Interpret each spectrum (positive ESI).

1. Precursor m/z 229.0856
strong (>30%): 229.0864 [C14H13O3+ precursor]
medium (5-30%): 159.0426 [C10H7O2+ (C4H6O lost)] 175.0385 [C10H7O3+ (C4H6 lost)] 187.0384 [C11H7O3+ (C3H6 lost)] 213.0541 [C13H9O3+ (CH4 lost)] 214.0624 [C13H10O3+•]
weak (<5%): 115.0520 116.0689 117.0691 131.0489 [C9H7O+ (C5H6O2 lost)] 142.0871 145.0642 [C10H9O+ (C4H4O2 lost)] 147.0434 [C9H7O2+ (C5H6O lost)] 155.0850 [C12H11+ (C2H2O3 lost)] 158.0708 160.0469 171.0446 172.0520 173.0583 [C11H9O2+ (C3H4O lost)] 176.0423 185.0606 186.0643 187.0745 [C12H11O2+ (C2H2O lost)] 188.0421 201.0529 [C12H9O3+ (C2H4 lost)] 201.0905 [C13H13O2+ (CO lost)] 211.0771 215.0632
-> Likely formula C14H12O3 ([M+H]+, ion C14H13O3+). Confidence 0.97. Retention 0.3 min.
Structure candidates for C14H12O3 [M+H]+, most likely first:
Seselin, CC1(C)C=Cc2c(ccc3ccc(=O)oc23)O1 (19%)
Xanthyletin, CC1(C)C=Cc2cc3ccc(=O)oc3cc2O1 (11%)
something else (70%)

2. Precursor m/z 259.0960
strong (>30%): 229.0491 [C13H9O4+ (C2H6 lost)] 259.0966 [C15H15O4+ precursor]
medium (5-30%): 189.0540 [C11H9O3+ (C4H6O lost)] 201.0547 [C12H9O3+ (C3H6O lost)] 205.0486 [C11H9O4+ (C4H6 lost)] 217.0483 [C12H9O4+ (C3H6 lost)] 227.0697 [C14H11O3+ (CH4O lost)] 230.0522 244.0726 [C14H12O4+•]
weak (<5%): 104.1080 144.1017 161.0598 [C10H9O2+ (C5H6O2 lost)] 171.0803 [C12H11O+ (C3H4O3 lost)] 173.0597 [C11H9O2+ (C4H6O2 lost)] 174.0288 177.0538 [C10H9O3+ (C5H6O lost)] 202.0273 202.0619 203.0331 [C11H7O4+ (C4H8 lost)] 203.0712 213.0534 [C13H9O3+ (C2H6O lost)] 215.0348 217.0863 226.0627 228.0752 229.0842 [C14H13O3+ (CH2O lost)] 231.1012 243.0614
-> Likely formula C15H14O4 ([M+H]+, ion C15H15O4+). Confidence 0.90. Retention 0.3 min.
Structure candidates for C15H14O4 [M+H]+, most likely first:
Xanthoxyletin, COc1c2c(cc3oc(=O)ccc13)OC(C)(C)C=C2 (24%)
5-Methoxyseselin, COc1cc2c(c3oc(=O)ccc13)C=CC(C)(C)O2 (7%)
something else (69%)

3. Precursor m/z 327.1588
strong (>30%): 327.1595 [C20H23O4+ precursor]
medium (5-30%): 239.0697 [C15H11O3+ (C5H12O lost)] 241.0496 [C14H9O4+ (C6H14 lost)] 259.0961 [C15H15O4+ (C5H8 lost)] 271.0967 [C16H15O4+ (C4H8 lost)] 285.1117 [C17H17O4+ (C3H6 lost)] 297.1135
weak (<5%): 85.0283 [C4H5O2+] 145.0474 155.0835 163.0611 183.0797 [C13H11O+ (C7H12O3 lost)] 185.0611 203.0340 [C11H7O4+ (C9H16 lost)] 211.0757 213.0517 217.0511 225.0873 227.0673 241.0808 243.0629 253.0844 [C16H13O3+ (C4H10O lost)] 255.0662 260.1076 265.0858 [C17H13O3+ (C3H10O lost)] 272.0984 286.1148 298.1152
-> Likely formula C20H22O4 ([M+H]+, ion C20H23O4+). Confidence 0.98. Retention 0.4 min.
Structure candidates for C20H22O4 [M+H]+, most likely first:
Dentatin, C=CC(C)(C)c1c2c(c(OC)c3ccc(=O)oc13)C=CC(C)(C)O2 (29%)
C=CC(C)(C)c1c(OC)c2c(c3ccc(=O)oc13)OC(C)(C)C=C2 (17%)
something else (54%)

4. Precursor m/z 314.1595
strong (>30%): 121.0640 [C8H9O+ (C7H15NO5 lost)] 314.1594 [C15H24NO6+ precursor]
medium (5-30%): 105.0330 [C7H5O+] 122.0665 152.1061 [C9H14NO+ (C6H10O5 lost)]
weak (<5%): 77.0381 85.0280 91.0538 93.0685 97.0280 106.0419 116.0677 117.0551 119.0343 121.0285 123.0419 124.9901 127.0397 129.0152 135.0711 136.0391 147.0295 150.0926 175.0776 187.0346 229.0874 251.0561 295.1294
-> The ion is C15H24NO6+. Confidence 0.96. Retention 0.4 min.

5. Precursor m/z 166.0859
strong (>30%): 120.0810 [C8H10N+ (CH2O2 lost)] 166.0857 [C9H12NO2+ precursor]
medium (5-30%): 150.0914
weak (<5%): 89.0259 103.0565 107.0514 119.0475 121.0835 123.0444 131.0484 [C9H7O+ (H2O + NH3 lost)] 137.0628 147.0414 149.0577 154.0456 155.0509
-> [M+H]+ of Phenylalanine (C9H11NO2); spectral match. NC(Cc1ccccc1)C(=O)O. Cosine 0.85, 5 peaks. Retention 0.4 min.

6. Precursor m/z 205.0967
strong (>30%): 146.0597 [C9H8NO+ (C2H5NO lost)] 188.0702 [C11H10NO2+ (NH3 lost)]
medium (5-30%): 117.0572 118.0642 [C8H8N+ (C3H5NO2 lost)] 132.9789 144.0808 [C10H10N+ (CH3NO2 lost)] 145.0810 147.0618 148.1216 158.0596 159.0916 [C10H11N2+ (CH2O2 lost)] 160.0745 [C10H10NO+ (CH3NO lost)] 170.0588 [C11H8NO+ (H2O + NH3 lost)] 186.0757 189.0746 205.0987 [C11H13N2O2+ precursor]
weak (<5%): 115.0535 [C9H7+ (C2H6N2O2 lost)] 119.0840 126.0540 142.0671 142.0880 143.0704 144.0639 169.0557 171.0660 178.0515 179.0432 188.0399
-> C11H12N2O2, [M+H]+: Tryptophan or an isomer (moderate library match). c1cccc2[nH]cc(CC(N)C(=O)O)c12 Could also be O=C(O)CNCc1c[nH]c2ccccc12. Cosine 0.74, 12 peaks. Retention 0.5 min.

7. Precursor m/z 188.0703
strong (>30%): 118.0647 [C8H8N+ (C3H2O2 lost)] 144.0812 [C10H10N+ (CO2 lost)] 146.0602 [C9H8NO+ (C2H2O lost)] 188.0706 [C11H10NO2+ precursor]
medium (5-30%): 86.0963 87.0988 109.0635 110.0252 115.0546 [C9H7+ (C2H3NO2 lost)] 124.0735 128.0343 128.9559 131.0506 137.9629 140.0671 143.0711 143.1187 144.0423 144.1019 155.0598 157.0649 159.0445 160.0780 161.0613 162.0538 [C9H8NO2+ (C2H2 lost)] 169.0656 170.0595 [C11H8NO+ (H2O lost)] 172.0383 [C10H6NO2+ (CH4 lost)]
-> The ion is C11H10NO2+. Confidence 1.00. Retention 0.6 min.

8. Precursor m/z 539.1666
strong (>30%): 281.0793 [C17H13O4+]
medium (5-30%): 177.0538 [C10H9O3+] 219.0177 229.0851 [C14H13O3+] 259.0993 282.0801 299.0905 [C17H15O5+] 300.0926
weak (<5%): 95.0862 [C7H11+] 122.0302 130.0665 166.0842 169.0528 170.9942 188.0697 214.0723 224.0514 233.0293 [C8H9O8+] 243.0886 260.0999 266.1720 280.1270 284.0569 301.1261 313.1452 317.1236 322.1102 337.0535
-> The ion is C30H28NaO8+. Confidence 0.93. Retention 0.7 min.

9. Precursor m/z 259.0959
strong (>30%): 259.0961 [C15H15O4+ precursor]
medium (5-30%): 205.0491 [C11H9O4+ (C4H6 lost)] 227.0698 [C14H11O3+ (CH4O lost)] 229.0491 [C13H9O4+ (C2H6 lost)]
weak (<5%): 145.0644 161.0595 [C10H9O2+ (C5H6O2 lost)] 173.0590 [C11H9O2+ (C4H6O2 lost)] 177.0546 [C10H9O3+ (C5H6O lost)] 189.0546 [C11H9O3+ (C4H6O lost)] 199.0769 201.0535 [C12H9O3+ (C3H6O lost)] 202.0261 202.0880 203.0320 213.0546 [C13H9O3+ (C2H6O lost)] 215.0721 217.0488 [C12H9O4+ (C3H6 lost)] 217.0844 [C13H13O3+ (C2H2O lost)] 218.0552 226.0618 228.0746 229.0839 230.0524 231.0595 231.1051 243.0623 243.1003 244.0712 [C14H12O4+•]
-> The ion is C15H15O4+. Confidence 1.00. Retention 0.9 min.

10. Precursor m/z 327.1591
strong (>30%): 327.1591 [C20H23O4+ precursor]
medium (5-30%): 211.0752 [C14H11O2+ (C6H12O2 lost)] 213.0519 239.0697 [C15H11O3+ (C5H12O lost)] 241.0506 253.0855 [C16H13O3+ (C4H10O lost)] 255.0652 [C15H11O4+ (C5H12 lost)] 259.0962 [C15H15O4+ (C5H8 lost)] 271.0970 285.1124 [C17H17O4+ (C3H6 lost)] 297.1124 [C18H17O4+ (C2H6 lost)]
weak (<5%): 155.0848 [C12H11+ (C8H12O4 lost)] 183.0814 185.0601 203.0350 215.0718 217.0498 [C12H9O4+ (C8H14 lost)] 225.0925 227.0695 [C14H11O3+ (C6H12O lost)] 228.0779 229.0494 [C13H9O4+ (C7H14 lost)] 240.0840 243.0640 [C14H11O4+ (C6H12 lost)] 243.1021 256.0665 272.1013 298.1172 325.1369
-> Likely formula C20H22O4 ([M+H]+, ion C20H23O4+). Confidence 0.98. Retention 1.0 min.
Structure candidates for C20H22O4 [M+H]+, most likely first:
Dentatin, C=CC(C)(C)c1c2c(c(OC)c3ccc(=O)oc13)C=CC(C)(C)O2 (29%)
C=CC(C)(C)c1c(OC)c2c(c3ccc(=O)oc13)OC(C)(C)C=C2 (17%)
something else (54%)

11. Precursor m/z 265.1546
strong (>30%): 177.0544 [C10H9O3+ feruloyl acylium] 265.1541 [C14H21N2O3+ precursor]
medium (5-30%): 145.0271 [C9H5O2+ (C5H16N2O lost)] 178.0576 248.1286
weak (<5%): 84.0442 89.1072 [C4H13N2+ (C10H8O3 lost)] 115.0852 [C5H11N2O+ (C9H10O2 lost)] 117.0333 [C8H5O+ (C6H16N2O2 lost)] 146.0322 149.0579 179.0600 203.0583 247.0829 249.1282
-> Putatively Feruloylputrescine (C14H20N2O3, [M+H]+): COc1cc(C=CC(=O)NCCCCN)ccc1O. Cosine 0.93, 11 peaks. Retention 1.1 min.

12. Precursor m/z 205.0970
strong (>30%): 188.0704 [C11H10NO2+ (NH3 lost)]
medium (5-30%): 118.0647 [C8H8N+ (C3H5NO2 lost)] 144.0796 [C10H10N+ (CH3NO2 lost)] 146.0597 [C9H8NO+ (C2H5NO lost)] 159.0914 [C10H11N2+ (CH2O2 lost)] 189.0739 205.0969 [C11H13N2O2+ precursor]
weak (<5%): 115.0530 117.0553 132.0796 [C9H10N+ (C2H3NO2 lost)] 142.0636 143.0714 145.0854 147.0634 158.0825 160.0383 170.0599 [C11H8NO+ (H2O + NH3 lost)] 178.0519 190.0779
-> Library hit: Tryptophan; C11H12N2O2; [M+H]+; NC(Cc1c[nH]c2ccccc12)C(=O)O. Alternative with the same formula: O=C(O)CNCc1c[nH]c2ccccc12. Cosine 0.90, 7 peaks. Retention 1.2 min.

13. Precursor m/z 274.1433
strong (>30%): 202.0860 [C12H12NO2+ (C4H8O lost)] 256.1333 [C16H18NO2+ (H2O lost)] 274.1438 [C16H20NO3+ precursor]
medium (5-30%): 144.0811 [C10H10N+ (C6H10O3 lost)] 144.1011 [C7H14NO2+ (C9H6O lost)] 172.0748 [C11H10NO+ (C5H10O2 lost)] 190.1079 203.0867 224.1067 [C15H14NO+ (CH6O2 lost)] 226.0854 [C14H12NO2+ (C2H8O lost)] 257.1362
weak (<5%): 83.0486 [C5H7O+ (C11H13NO2 lost)] 102.0923 129.1014 130.0514 145.0841 173.0800 176.0703 186.0521 188.0709 200.0703 [C12H10NO2+ (C4H10O lost)] 216.1000 [C13H14NO2+ (C3H6O lost)] 217.1013 218.0823 225.1125 234.0952 241.1115 259.1021
-> Likely formula C16H19NO3 ([M+H]+, ion C16H20NO3+). Class: Quinolines and derivatives. Confidence 0.87. Retention 1.3 min.
Structure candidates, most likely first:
Orijanone, COc1c(CC(=O)C(C)C)c(=O)n(C)c2ccccc12 as [M+H]+ (10%)
COc1c2c(nc3c(C)cccc13)OC(C(C)(C)O)C2 as [M+H]+ (in silico) (9%)
Edulinine, COc1c(CC(O)C(C)(C)O)c(=O)n(C)c2ccccc12 as [M+H-H2O]+ (7%)
COc1c(CC2OC2(C)C)c(=O)n(C)c2ccccc12 as [M+H]+ (4%)
something else (70%)

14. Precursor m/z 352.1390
strong (>30%): 190.0858 [C11H12NO2+ (C6H10O5 lost)] 352.1385 [C17H22NO7+ precursor]
medium (5-30%): 105.0178 [C3H5O4+] 144.0800 [C10H10N+] 171.1384 191.0886 192.0649 [C10H10NO3+ (C7H12O4 lost)]
weak (<5%): 85.0285 [C4H5O2+] 86.0975 97.0625 109.0278 124.0765 127.0406 135.1166 145.0272 153.1267 [C10H17O+ (C7H5NO6 lost)] 160.0768 165.0697 173.0833 177.0545 [C10H9O3+ (C7H13NO4 lost)] 193.0531 200.0731 207.0649 217.0481 231.0513 271.1097 333.1437 350.1396
-> Likely formula C17H21NO7 ([M+H]+, ion C17H22NO7+). Confidence 0.92. Retention 1.4 min.
Structure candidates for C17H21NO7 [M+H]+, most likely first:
Cn1c(=O)cc(COC2OC(CO)C(O)C(O)C2O)c2ccccc21 (in silico) (15%)
Cn1c(COC2OC(CO)C(O)C(O)C2O)cc(=O)c2ccccc21 (in silico) (5%)
something else (80%)

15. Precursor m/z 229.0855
strong (>30%): 229.0859 [C14H13O3+ precursor]
medium (5-30%): 159.0434 [C10H7O2+ (C4H6O lost)] 175.0387 [C10H7O3+ (C4H6 lost)] 187.0389 [C11H7O3+ (C3H6 lost)] 213.0534 [C13H9O3+ (CH4 lost)]
weak (<5%): 115.0536 [C9H7+ (C5H6O3 lost)] 129.0694 [C10H9+ (C4H4O3 lost)] 131.0487 [C9H7O+ (C5H6O2 lost)] 147.0436 [C9H7O2+ (C5H6O lost)] 155.0845 [C12H11+ (C2H2O3 lost)] 157.0642 [C11H9O+ (C3H4O2 lost)] 168.0572 169.0644 [C12H9O+ (C2H4O2 lost)] 170.0710 171.0421 173.0594 [C11H9O2+ (C3H4O lost)] 173.0940 176.0415 185.0582 [C12H9O2+ (C2H4O lost)] 186.0685 187.0753 [C12H11O2+ (C2H2O lost)] 188.0408 189.0542 [C11H9O3+ (C3H4 lost)] 200.0456 201.0527 201.0909 [C13H13O2+ (CO lost)] 211.0763 214.0619 [C13H10O3+•]
-> Likely formula C14H12O3 ([M+H]+, ion C14H13O3+). Confidence 0.97. Retention 1.4 min.
Structure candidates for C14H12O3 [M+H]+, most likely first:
Seselin, CC1(C)C=Cc2c(ccc3ccc(=O)oc23)O1 (19%)
Xanthyletin, CC1(C)C=Cc2cc3ccc(=O)oc3cc2O1 (11%)
something else (70%)

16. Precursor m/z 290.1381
strong (>30%): 202.0861 [C12H12NO2+ (C4H8O2 lost)] 230.1168 [C14H16NO2+ (C2H4O2 lost)] 290.1386 [C16H20NO4+ precursor]
medium (5-30%): 144.0804 [C10H10N+ (C6H10O4 lost)] 172.0750 [C11H10NO+ (C5H10O3 lost)] 200.0707 [C12H10NO2+ (C4H10O2 lost)] 203.0901 216.1028 231.1216 272.1279 [C16H18NO3+ (H2O lost)] 273.1295
weak (<5%): 115.0534 [C9H7+ (C7H13NO4 lost)] 160.0740 173.0769 187.0594 188.0697 [C11H10NO2+ (C5H10O2 lost)] 190.0845 201.0724 214.0848 [C13H12NO2+ (C3H8O2 lost)] 222.0908 [C15H12NO+ (CH8O3 lost)] 229.0806 232.0944 239.0917 244.1354 245.1375 254.1213 260.1289 267.0004
-> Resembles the [M+H]+ spectrum of Dubinidine (COc1c2c(nc3ccccc13)OC(C(C)(O)CO)C2, m/z 276.1230); the precursor differs by +CH2. So [M+H]+ of C16H19NO4. Most simply one more CH2 (methylated form or homolog), position undetermined. The formula is firmer than the structure. Retention 1.5 min.

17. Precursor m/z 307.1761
strong (>30%): 145.0281 [C9H5O2+ (C6H18N4O lost)] 177.0545 [C10H9O3+ (C5H14N4 lost)] 307.1759 [C15H23N4O3+ precursor]
medium (5-30%): 114.1012 [C5H12N3+ (C10H11NO3 lost)] 131.1287 [C5H15N4+ (C10H8O3 lost)] 149.0605 178.0578 290.1505
weak (<5%): 117.0319 127.0378 134.0350 [C6H4N3O+ (C9H19NO2 lost)] 144.9956 146.0302 146.0598 147.0449 157.0793 158.0608 179.0656 247.1440 [C14H19N2O2+ (CH4N2O lost)] 248.1279 [C14H18NO3+ (CH5N3 lost)] 249.1346 261.0919 263.0942 291.1537 305.1588
-> C15H22N4O3, [M+H]+: Feruloyl agmatine or an isomer (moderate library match). COc1cc(C=CC(=O)NCCCCN=C(N)N)ccc1O. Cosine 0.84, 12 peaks. Retention 1.5 min.

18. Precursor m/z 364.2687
strong (>30%): 346.2582 [C18H36NO5+ (H2O lost)]
medium (5-30%): 310.2356 [C18H32NO3+ (3 H2O lost)] 328.2465 [C18H34NO4+ (2 H2O lost)] 344.2445 347.2621 364.2688 [C18H38NO6+ precursor]
weak (<5%): 81.0696 [C6H9+] 91.0538 93.0682 95.0858 99.0766 101.0604 107.0839 109.1011 119.0694 119.0852 133.0998 137.0948 145.0505 147.1167 159.1174 200.0724 214.1470 245.0999 292.2274 326.2321 329.2526 348.2603
-> Likely formula C18H37NO6 ([M+H]+, ion C18H38NO6+). Confidence 0.97. Retention 1.6 min.
Structure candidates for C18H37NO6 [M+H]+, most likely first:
OCCCC(O)CCCCCCCCC(O)C1NC(CO)C(O)C1O (11%)
OCCCC(O)C(O)CCCCCCCCC1NC(CO)C(O)C1O (4%)
OCCCCC(O)CCCCCCCC(O)C1NC(CO)C(O)C1O (in silico) (4%)
something else (81%)

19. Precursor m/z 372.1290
strong (>30%): 106.0282 [C6H4NO+] 124.0388 [C6H6NO2+] 147.0428 [C9H7O2+] 250.0706 [C12H12NO5+ (C4H10O4 lost)] 268.0810 [C12H14NO6+ (C4H8O3 lost)] 372.1312 [C16H22NO9+ precursor]
medium (5-30%): 81.0323 [C5H5O+] 97.0301 107.0301 109.0302 119.0480 [C8H7O+] 127.0387 [C6H7O3+] 133.0996 175.0358 177.0555 178.0624 232.0564 251.0704 269.0913 286.0875
weak (<5%): 87.0431 [C4H7O2+] 145.0272 [C9H5O2+] 145.0490 [C6H9O4+] 148.0477 150.0956 175.1046 261.0818 355.1672
-> Likely formula C16H21NO9 ([M+H]+, ion C16H22NO9+). Confidence 0.95. Retention 1.6 min.
Structure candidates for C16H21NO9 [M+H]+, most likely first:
CC(C)(OC1OC(COC(=O)c2cccnc2)C(O)C(O)C1O)C(=O)O (in silico) (13%)
something else (87%)

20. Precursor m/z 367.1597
strong (>30%): 101.0594 [C5H9O2+] 145.0495 [C6H9O4+] 245.1021 [C11H17O6+ (C4H10O4 lost)]
medium (5-30%): 83.0487 [C5H7O+] 85.0279 [C4H5O2+] 97.0276 [C5H5O2+] 109.0283 [C6H5O2+] 119.0705 [C5H11O3+] 127.0386 [C6H7O3+] 187.0589 [C8H11O5+ (C7H16O5 lost)] 227.0918 246.1092 263.1129
weak (<5%): 81.0323 99.0420 102.0608 146.0533 147.0469 169.0503 169.1234 177.0546 205.0731 207.0671 209.0818 323.1598 324.1617 347.2636 365.2766
-> Likely formula C15H26O10 ([M+H]+, ion C15H27O10+). Class: Saccharolipids. Confidence 0.97. Retention 1.7 min.

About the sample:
Organism or sample type: Citrus sinensis
Mass spectrometer: maXis 4G
Preparation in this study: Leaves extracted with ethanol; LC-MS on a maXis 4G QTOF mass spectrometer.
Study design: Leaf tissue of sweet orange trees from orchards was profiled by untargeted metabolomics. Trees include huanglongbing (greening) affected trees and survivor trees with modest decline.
Method: maXis 4G LC-MS
Material: leaf
Extract: ethanol
Dataset: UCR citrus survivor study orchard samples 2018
